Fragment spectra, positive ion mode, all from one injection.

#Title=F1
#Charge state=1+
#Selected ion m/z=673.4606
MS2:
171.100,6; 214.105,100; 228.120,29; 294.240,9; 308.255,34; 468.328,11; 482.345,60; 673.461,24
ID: No confident match or formula. RT 1272 s.

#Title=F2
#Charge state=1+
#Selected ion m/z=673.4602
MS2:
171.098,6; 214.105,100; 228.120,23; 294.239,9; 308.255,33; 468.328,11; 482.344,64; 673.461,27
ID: Unassigned. RT 1273 s.

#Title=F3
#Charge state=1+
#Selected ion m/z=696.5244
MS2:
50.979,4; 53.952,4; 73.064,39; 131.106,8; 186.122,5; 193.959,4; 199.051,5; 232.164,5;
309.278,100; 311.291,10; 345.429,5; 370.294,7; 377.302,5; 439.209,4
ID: No confident match or formula. RT 1276 s.

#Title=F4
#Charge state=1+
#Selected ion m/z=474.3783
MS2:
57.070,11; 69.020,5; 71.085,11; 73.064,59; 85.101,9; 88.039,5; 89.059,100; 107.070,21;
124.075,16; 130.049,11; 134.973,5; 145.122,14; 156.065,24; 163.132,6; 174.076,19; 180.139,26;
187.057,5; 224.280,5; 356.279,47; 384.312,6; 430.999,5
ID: The ion is C26H52NO6+. Likely class: Carboxylic acids and derivatives. RT 1283 s.

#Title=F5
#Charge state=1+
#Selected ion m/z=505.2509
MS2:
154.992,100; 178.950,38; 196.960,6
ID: No confident match or formula. RT 1310 s.

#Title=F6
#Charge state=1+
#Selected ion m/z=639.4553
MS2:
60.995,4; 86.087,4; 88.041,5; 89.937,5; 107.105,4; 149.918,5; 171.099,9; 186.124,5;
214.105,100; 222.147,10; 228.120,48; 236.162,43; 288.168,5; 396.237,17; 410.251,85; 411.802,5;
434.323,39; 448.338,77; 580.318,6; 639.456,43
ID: No confident match or formula. RT 1311 s.

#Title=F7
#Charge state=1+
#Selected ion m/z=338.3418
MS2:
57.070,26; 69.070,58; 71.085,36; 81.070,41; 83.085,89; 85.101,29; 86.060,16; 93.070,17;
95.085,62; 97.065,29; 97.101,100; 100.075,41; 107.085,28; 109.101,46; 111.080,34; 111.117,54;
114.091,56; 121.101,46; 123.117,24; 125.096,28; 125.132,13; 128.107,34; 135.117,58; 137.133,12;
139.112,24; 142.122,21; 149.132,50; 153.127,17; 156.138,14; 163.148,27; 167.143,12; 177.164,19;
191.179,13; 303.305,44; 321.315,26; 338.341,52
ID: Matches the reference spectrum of FA 22:1 amide: C22H43NO, ion [M+H]+. Double-bond position and branching are not determined. Belongs to fatty acid amide. RT 1328 s.

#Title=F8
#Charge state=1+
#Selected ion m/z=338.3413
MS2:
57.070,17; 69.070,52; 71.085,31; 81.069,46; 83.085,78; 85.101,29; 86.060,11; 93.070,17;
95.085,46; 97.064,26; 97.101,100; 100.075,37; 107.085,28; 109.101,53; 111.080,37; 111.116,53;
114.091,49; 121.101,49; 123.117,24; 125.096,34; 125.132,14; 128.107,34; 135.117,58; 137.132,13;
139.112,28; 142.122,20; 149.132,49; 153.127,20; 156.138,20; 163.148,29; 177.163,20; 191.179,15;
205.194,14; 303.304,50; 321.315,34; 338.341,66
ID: Lipid FA 22:1 amide (C22H43NO, [M+H]+), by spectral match. (fatty acid amide). RT 1338 s.

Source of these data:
Instrument: Q Exactive
Run type: blank
Data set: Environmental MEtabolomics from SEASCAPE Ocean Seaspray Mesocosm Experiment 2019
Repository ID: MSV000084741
